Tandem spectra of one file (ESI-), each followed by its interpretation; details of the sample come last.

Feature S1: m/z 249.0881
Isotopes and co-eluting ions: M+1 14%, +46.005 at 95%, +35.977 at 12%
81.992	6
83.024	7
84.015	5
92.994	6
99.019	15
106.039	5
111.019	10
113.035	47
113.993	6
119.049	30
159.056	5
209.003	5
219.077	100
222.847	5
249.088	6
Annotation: The ion is C12H13N2O4-. Class: Carboxylic acids and derivatives. It comes off at 1.5 min. Energy setting: 57.

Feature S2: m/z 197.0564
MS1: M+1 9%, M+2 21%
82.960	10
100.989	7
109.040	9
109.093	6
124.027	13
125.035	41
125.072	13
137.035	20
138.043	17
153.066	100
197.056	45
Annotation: Main product ions: 153.066 C7H9N2O2-, 125.035 C5H5N2O2-. The ion is C8H9N2O4-. It comes off at 1.5 min. Energy setting: 57.

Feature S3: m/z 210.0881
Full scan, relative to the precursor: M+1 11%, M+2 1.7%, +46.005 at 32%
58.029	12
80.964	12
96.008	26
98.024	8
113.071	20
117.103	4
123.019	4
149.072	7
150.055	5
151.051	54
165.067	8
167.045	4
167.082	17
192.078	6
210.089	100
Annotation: Peaks explained: 151.051 C7H7N2O2-, 96.008 C4H2NO2-. The ion is C9H12N3O3-. Class: Carboxylic acids and derivatives. It comes off at 1.5 min. Energy setting: 57.

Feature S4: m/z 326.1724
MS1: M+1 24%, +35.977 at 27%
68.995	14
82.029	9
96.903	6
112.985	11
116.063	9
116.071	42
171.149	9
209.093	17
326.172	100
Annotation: The ion is C15H24N3O5-. It comes off at 1.5 min. Energy setting: 57.

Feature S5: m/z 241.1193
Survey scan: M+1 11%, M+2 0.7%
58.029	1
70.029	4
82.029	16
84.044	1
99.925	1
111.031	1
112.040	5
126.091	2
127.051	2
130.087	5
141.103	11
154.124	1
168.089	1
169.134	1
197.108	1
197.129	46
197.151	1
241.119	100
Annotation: Main product ions: 197.129 C10H17N2O2-, 141.103 C7H13N2O-, 130.087 C6H12NO2-, 82.029 C4H4NO-. The ion is C11H17N2O4-. Class: Carboxylic acids and derivatives. It comes off at 1.5 min. Energy setting: 57.

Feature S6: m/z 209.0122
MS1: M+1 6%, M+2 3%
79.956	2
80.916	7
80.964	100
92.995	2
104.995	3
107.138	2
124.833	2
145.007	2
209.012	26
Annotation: Likely formula C6H10O6S ([M-H]-, ion C6H9O6S-). It comes off at 1.4 min. Energy setting: 57.
Chance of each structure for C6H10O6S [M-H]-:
CCOC(=O)C(=O)CCS(=O)(=O)O (in silico) 0.08
1-methoxy-1,4-dioxopentane-3-sulfonic acid, COC(=O)CC(C(C)=O)S(=O)(=O)O 0.03
something else 0.89

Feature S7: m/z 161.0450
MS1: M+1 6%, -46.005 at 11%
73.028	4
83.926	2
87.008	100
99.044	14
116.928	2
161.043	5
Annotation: The ion is C6H9O5-. It comes off at 1.5 min. Energy setting: 57.

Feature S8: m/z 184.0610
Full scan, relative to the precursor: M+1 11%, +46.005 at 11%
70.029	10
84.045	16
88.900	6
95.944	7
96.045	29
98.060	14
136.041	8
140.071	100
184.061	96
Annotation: Likely formula C8H11NO4 ([M-H]-, ion C8H10NO4-). It comes off at 1.4 min. Energy setting: 57.

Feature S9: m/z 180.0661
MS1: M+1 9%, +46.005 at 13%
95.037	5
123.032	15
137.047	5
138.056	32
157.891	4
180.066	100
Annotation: The ion is C9H10NO3-. It comes off at 1.3 min. Energy setting: 57.

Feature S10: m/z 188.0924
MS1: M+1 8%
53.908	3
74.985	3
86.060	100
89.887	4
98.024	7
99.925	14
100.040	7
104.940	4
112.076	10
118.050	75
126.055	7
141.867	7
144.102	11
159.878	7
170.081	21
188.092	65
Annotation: Fragments: 118.050 C4H8NO3-, 86.060 C4H8NO-. Likely formula C8H15NO4 ([M-H]-, ion C8H14NO4-). It comes off at 1.5 min. Energy setting: 57.
Chance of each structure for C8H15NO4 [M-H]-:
2 -(Butylamido)-4-hydroxybutanoic acid, CCCC(=O)NC(CCO)C(=O)O 0.19
4-hydroxy-2-(2-methylpropanoylamino)butanoic acid, CC(C)C(=O)NC(CCO)C(=O)O (in silico) 0.03
something else 0.78

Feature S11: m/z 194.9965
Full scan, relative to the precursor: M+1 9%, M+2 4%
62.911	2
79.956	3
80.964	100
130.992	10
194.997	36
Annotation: Likely formula C5H8O6S ([M-H]-, ion C5H7O6S-). It comes off at 1.5 min. Energy setting: 57.
Chance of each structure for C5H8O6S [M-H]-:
O=C(O)C(=O)CCCS(=O)(=O)O (in silico) 0.07
2-oxo-4-sulfopentanoic acid, CC(CC(=O)C(=O)O)S(=O)(=O)O 0.05
COC(=O)C(=O)CCS(=O)(=O)O (in silico) 0.03
something else 0.85

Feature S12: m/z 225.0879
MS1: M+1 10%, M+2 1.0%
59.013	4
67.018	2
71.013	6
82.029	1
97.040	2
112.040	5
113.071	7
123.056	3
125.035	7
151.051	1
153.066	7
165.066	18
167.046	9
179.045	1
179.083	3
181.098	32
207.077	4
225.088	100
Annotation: Peaks explained: 181.098 C9H13N2O2-, 167.046 C7H7N2O3-, 165.066 C8H9N2O2-. The ion is C10H13N2O4-. Class: Carboxylic acids and derivatives. It comes off at 1.4 min. Energy setting: 57.

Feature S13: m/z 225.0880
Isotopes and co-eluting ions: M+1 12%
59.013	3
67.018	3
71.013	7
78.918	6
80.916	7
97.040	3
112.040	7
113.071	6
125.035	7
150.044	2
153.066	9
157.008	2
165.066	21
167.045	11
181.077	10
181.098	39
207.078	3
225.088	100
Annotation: The ion is C10H13N2O4-. Class: Carboxylic acids and derivatives. It comes off at 1.4 min. Energy setting: 57.

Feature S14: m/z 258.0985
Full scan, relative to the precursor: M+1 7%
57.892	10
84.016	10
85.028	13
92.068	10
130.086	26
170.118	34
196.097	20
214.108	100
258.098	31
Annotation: Fragments: 214.108 C10H16NO4-, 170.118 C9H16NO2-, 130.086 C6H12NO2-. Likely formula C11H17NO6 ([M-H]-, ion C11H16NO6-). Class: Carboxylic acids and derivatives. It comes off at 1.6 min. Energy setting: 57.

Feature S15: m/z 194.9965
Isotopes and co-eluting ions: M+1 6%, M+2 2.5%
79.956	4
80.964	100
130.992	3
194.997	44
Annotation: Likely formula C5H8O6S ([M-H]-, ion C5H7O6S-). It comes off at 1.6 min. Energy setting: 57.
Chance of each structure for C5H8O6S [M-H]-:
O=C(O)C(=O)CCCS(=O)(=O)O (in silico) 0.07
2-oxo-4-sulfopentanoic acid, CC(CC(=O)C(=O)O)S(=O)(=O)O 0.05
COC(=O)C(=O)CCS(=O)(=O)O (in silico) 0.03
something else 0.85

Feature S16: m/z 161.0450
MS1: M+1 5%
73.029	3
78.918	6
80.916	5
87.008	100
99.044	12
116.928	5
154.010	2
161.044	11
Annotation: Fragments: 99.044 C5H7O2-, 87.008 C3H3O3-. The ion is C6H9O5-. It comes off at 1.4 min. Energy setting: 57.

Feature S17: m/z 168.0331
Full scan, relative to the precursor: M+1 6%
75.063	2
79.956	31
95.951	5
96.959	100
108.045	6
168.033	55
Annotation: Likely formula C4H11NO4S ([M-H]-, ion C4H10NO4S-). Class: Organic sulfuric acids and derivatives. It comes off at 1.5 min. Energy setting: 57.
Chance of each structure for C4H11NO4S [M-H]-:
[2-(dimethylamino)ethoxy]sulfonic acid, CN(C)CCOS(=O)(=O)O 0.18
2-(ethylamino)ethyl hydrogen sulfate, CCNCCOS(=O)(=O)O 0.07
(2-amino-2-methylpropyl) hydrogen sulfate, CC(C)(N)COS(=O)(=O)O 0.03
something else 0.72

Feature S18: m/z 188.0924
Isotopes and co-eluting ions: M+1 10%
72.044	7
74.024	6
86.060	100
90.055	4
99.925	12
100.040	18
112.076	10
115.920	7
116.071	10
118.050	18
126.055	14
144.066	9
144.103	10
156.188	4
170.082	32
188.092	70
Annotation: Likely formula C8H15NO4 ([M-H]-, ion C8H14NO4-). It comes off at 1.4 min. Energy setting: 57.
Chance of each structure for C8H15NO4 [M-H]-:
2 -(Butylamido)-4-hydroxybutanoic acid, CCCC(=O)NC(CCO)C(=O)O 0.20
4-hydroxy-2-(2-methylpropanoylamino)butanoic acid, CC(C)C(=O)NC(CCO)C(=O)O (in silico) 0.03
something else 0.77

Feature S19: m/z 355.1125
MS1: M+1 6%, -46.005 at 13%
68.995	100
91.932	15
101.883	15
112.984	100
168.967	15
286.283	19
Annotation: The ion is C13H18F3N2O6-. Class: Carboxylic acids and derivatives. Another ion of the same compound would help confirm this. It comes off at 1.5 min. Energy setting: 57.

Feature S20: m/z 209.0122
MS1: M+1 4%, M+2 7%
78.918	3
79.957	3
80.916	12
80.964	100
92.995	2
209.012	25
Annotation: Likely formula C6H10O6S ([M-H]-, ion C6H9O6S-). It comes off at 1.3 min. Energy setting: 57.
Chance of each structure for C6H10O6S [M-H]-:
CCOC(=O)C(=O)CCS(=O)(=O)O (in silico) 0.08
1-methoxy-1,4-dioxopentane-3-sulfonic acid, COC(=O)CC(C(C)=O)S(=O)(=O)O 0.03
something else 0.89

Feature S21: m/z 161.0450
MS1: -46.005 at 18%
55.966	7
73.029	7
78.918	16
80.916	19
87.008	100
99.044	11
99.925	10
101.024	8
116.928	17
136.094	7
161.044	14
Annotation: Peaks explained: 101.024 C4H5O3-, 99.044 C5H7O2-, 87.008 C3H3O3-, 73.029 C3H5O2-. The ion is C6H9O5-. It comes off at 1.3 min. Energy setting: 57.

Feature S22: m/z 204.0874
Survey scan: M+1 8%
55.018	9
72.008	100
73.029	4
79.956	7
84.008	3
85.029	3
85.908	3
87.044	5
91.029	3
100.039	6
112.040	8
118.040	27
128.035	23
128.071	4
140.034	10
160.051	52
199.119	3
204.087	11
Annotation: The ion is C8H14NO5-. Class: Carboxylic acids and derivatives. It comes off at 1.3 min. Energy setting: 57.
Chance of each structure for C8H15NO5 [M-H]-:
COC(=O)C(C)NC(C(=O)O)C(C)O (in silico) 0.10
CCC(NC(C(=O)O)C(C)O)C(=O)O 0.09
something else 0.81

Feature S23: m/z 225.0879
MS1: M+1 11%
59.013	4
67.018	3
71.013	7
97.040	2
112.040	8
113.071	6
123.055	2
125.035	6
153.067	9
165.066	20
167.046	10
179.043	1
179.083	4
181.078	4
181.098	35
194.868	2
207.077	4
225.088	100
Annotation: Assigned ions: 181.098 C9H13N2O2-, 167.046 C7H7N2O3-, 165.066 C8H9N2O2-. The ion is C10H13N2O4-. Class: Carboxylic acids and derivatives. It comes off at 1.5 min. Energy setting: 57.

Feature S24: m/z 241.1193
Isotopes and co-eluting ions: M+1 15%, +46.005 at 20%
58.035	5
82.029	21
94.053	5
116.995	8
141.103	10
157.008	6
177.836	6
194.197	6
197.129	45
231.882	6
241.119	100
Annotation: Likely formula C11H18N2O4 ([M-H]-, ion C11H17N2O4-). Class: Carboxylic acids and derivatives. It comes off at 1.5 min. Energy setting: 57.
Chance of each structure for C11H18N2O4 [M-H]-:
Pyroglutamylleucine, CC(C)CC(NC(=O)C1CCC(=O)N1)C(=O)O 0.21
PyroglutamylIsoleucine, CCC(C)C(NC(=O)C1CCC(=O)N1)C(=O)O 0.09
something else 0.70

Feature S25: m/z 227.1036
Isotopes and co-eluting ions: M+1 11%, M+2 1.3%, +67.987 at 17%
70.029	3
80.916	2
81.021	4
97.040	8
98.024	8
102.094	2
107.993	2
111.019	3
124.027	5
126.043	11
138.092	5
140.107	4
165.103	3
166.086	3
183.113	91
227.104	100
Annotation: The ion is C10H15N2O4-. Class: Carboxylic acids and derivatives. Possibly formed in the source. It comes off at 1.4 min. Energy setting: 57.

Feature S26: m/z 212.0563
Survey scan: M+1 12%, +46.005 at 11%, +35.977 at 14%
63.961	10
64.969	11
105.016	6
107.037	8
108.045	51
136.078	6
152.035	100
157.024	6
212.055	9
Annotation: Fragments: 152.035 C7H6NO3-, 108.045 C6H6NO-. The ion is C9H10NO5-. It comes off at 1.5 min. Energy setting: 57.

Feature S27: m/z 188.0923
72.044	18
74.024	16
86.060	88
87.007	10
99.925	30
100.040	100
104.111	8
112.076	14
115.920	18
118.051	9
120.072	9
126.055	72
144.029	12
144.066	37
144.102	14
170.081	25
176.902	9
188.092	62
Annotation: Likely formula C8H15NO4 ([M-H]-, ion C8H14NO4-). It comes off at 1.3 min. Energy setting: 57.
Chance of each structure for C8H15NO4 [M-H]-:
2 -(Butylamido)-4-hydroxybutanoic acid, CCCC(=O)NC(CCO)C(=O)O 0.19
4-hydroxy-2-(2-methylpropanoylamino)butanoic acid, CC(C)C(=O)NC(CCO)C(=O)O (in silico) 0.03
something else 0.78

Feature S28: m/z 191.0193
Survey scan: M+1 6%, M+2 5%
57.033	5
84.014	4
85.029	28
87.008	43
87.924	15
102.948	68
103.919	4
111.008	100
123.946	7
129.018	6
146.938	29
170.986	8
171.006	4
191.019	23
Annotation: Citric acid, C6H8O7, [M-H]-, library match (level 2). SMILES O=C(O)CC(O)(CC(=O)O)C(=O)O. (Organic acids and derivatives > Carboxylic acids and derivatives). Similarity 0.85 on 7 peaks. It comes off at 1.4 min. Energy setting: 57.

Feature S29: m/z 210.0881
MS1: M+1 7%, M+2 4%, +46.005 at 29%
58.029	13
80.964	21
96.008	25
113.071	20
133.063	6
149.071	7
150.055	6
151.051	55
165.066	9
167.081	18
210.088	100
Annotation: Peaks explained: 167.081 C8H11N2O2-, 165.066 C8H9N2O2-, 151.051 C7H7N2O2-, 113.071 C5H9N2O-, 96.008 C4H2NO2-, 58.029 C2H4NO-. The ion is C9H12N3O3-. Class: Carboxylic acids and derivatives. It comes off at 1.4 min. Energy setting: 57.

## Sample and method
Instrument: Thermo Q Exactive HF hybrid Orbitrap
Sample: run type: medium control; medium: Brain Heart Infusion; material: bacterial growth medium; treatment: Moxonidinehydrochloride; dose: 20 µM; sample source: bacterial growth media
Project: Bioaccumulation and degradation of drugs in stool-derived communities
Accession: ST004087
